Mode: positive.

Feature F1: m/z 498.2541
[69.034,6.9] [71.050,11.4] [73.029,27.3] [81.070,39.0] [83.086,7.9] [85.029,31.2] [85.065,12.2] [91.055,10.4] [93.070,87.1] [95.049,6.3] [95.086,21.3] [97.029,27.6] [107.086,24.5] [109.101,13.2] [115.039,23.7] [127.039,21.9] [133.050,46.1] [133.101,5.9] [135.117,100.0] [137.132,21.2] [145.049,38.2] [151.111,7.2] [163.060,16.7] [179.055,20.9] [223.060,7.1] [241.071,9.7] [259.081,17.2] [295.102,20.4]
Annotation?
Likely formula C21H36O12 ([M+NH4]+, ion C21H40NO12+). (p = 0.99). Retention time: 4.2 min.
Fragment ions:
- m/z 69.034 C4H5O+
- m/z 71.050 C4H7O+
- m/z 73.029 C3H5O2+
- m/z 81.070 C6H9+
- m/z 83.086 C6H11+
- m/z 85.029 C4H5O2+
- m/z 85.065 C5H9O+
- m/z 91.055 C7H7+
- m/z 93.070 C7H9+
- m/z 95.049 C6H7O+
- m/z 95.086 C7H11+
- m/z 97.029 C5H5O2+
- m/z 107.086 C8H11+
- m/z 109.101 C8H13+
- m/z 115.039 C5H7O3+
- m/z 127.039 C6H7O3+
- m/z 133.050 C5H9O4+
- m/z 133.101 C10H13+
- m/z 135.117 C10H15+
- m/z 137.132 C10H17+
- m/z 145.049 C6H9O4+
- m/z 151.111 C10H15O+
- m/z 163.060 C6H11O5+
- m/z 179.055 C6H11O6+
- m/z 223.060 C11H11O5+
- m/z 241.071 C11H13O6+
- m/z 259.081 C11H15O7+
- m/z 295.102 C11H19O9+

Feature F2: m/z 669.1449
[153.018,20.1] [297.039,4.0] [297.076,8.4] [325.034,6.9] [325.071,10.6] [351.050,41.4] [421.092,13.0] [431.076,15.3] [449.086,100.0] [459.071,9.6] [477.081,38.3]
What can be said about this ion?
Composition C32H29O16+; not identified further. (p = 0.99). Retention time: 4.3 min.
Fragment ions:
- m/z 153.018 C7H5O4+
- m/z 297.039 C16H9O6+
- m/z 297.076 C17H13O5+
- m/z 325.034 C17H9O7+
- m/z 325.071 C18H13O6+
- m/z 351.050 C19H11O7+
- m/z 421.092 C23H17O8+
- m/z 431.076 C24H15O8+
- m/z 449.086 C24H17O9+
- m/z 459.071 C25H15O9+
- m/z 477.081 C25H17O10+

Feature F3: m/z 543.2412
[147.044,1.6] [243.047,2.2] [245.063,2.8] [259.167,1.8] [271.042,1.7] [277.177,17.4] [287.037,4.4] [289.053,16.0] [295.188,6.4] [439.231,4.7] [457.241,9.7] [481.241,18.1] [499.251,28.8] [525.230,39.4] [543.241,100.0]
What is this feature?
Likely formula C24H40O12 ([M+Na]+, ion C24H40NaO12+). (p = 0.92). Retention time: 4.3 min.
Fragment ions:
- m/z 147.044 C9H7O2+
- m/z 243.047 C8H12NaO7+
- m/z 245.063 C8H14NaO7+
- m/z 259.167 C15H24NaO2+
- m/z 271.042 C9H12NaO8+
- m/z 277.177 C15H26NaO3+
- m/z 287.037 C9H12NaO9+
- m/z 289.053 C9H14NaO9+
- m/z 295.188 C15H28NaO4+
- m/z 439.231 C21H36NaO8+
- m/z 457.241 C21H38NaO9+ (loss of C3H2O3)
- m/z 481.241 C23H38NaO9+ (loss of CH2O3)
- m/z 499.251 C23H40NaO10+ (loss of CO2)
- m/z 525.230 C24H38NaO11+ (loss of H2O)
- m/z 543.241 C24H40NaO12+ precursor

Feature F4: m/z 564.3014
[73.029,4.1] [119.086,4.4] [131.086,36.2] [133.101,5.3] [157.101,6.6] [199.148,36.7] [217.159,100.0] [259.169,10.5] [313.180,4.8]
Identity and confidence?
Likely formula C26H42O12 ([M+NH4]+, ion C26H46NO12+). (p = 0.99). Retention time: 4.3 min.
Fragment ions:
- m/z 73.029 C3H5O2+
- m/z 119.086 C9H11+
- m/z 131.086 C10H11+
- m/z 133.101 C10H13+
- m/z 157.101 C12H13+
- m/z 199.148 C15H19+
- m/z 217.159 C15H21O+
- m/z 259.169 C17H23O2+

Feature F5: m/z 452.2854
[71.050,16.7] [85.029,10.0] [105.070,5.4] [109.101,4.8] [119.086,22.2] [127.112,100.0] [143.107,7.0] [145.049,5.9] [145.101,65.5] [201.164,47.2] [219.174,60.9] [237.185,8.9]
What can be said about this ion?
Likely formula C21H38O9 ([M+NH4]+, ion C21H42NO9+). (p = 0.99). Retention time: 4.3 min.
Fragment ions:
- m/z 71.050 C4H7O+
- m/z 85.029 C4H5O2+
- m/z 105.070 C8H9+
- m/z 109.101 C8H13+
- m/z 119.086 C9H11+
- m/z 127.112 C8H15O+
- m/z 143.107 C8H15O2+
- m/z 145.049 C6H9O4+
- m/z 145.101 C11H13+
- m/z 201.164 C15H21+
- m/z 219.174 C15H23O+
- m/z 237.185 C15H25O2+

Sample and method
Organism: Paeonia
MS platform: Orbitrap Fusion
Study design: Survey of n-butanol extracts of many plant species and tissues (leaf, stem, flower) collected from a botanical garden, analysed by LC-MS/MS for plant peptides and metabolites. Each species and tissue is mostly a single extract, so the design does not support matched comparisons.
Material: leaf
Setting: botanical garden, adult live plants
Study: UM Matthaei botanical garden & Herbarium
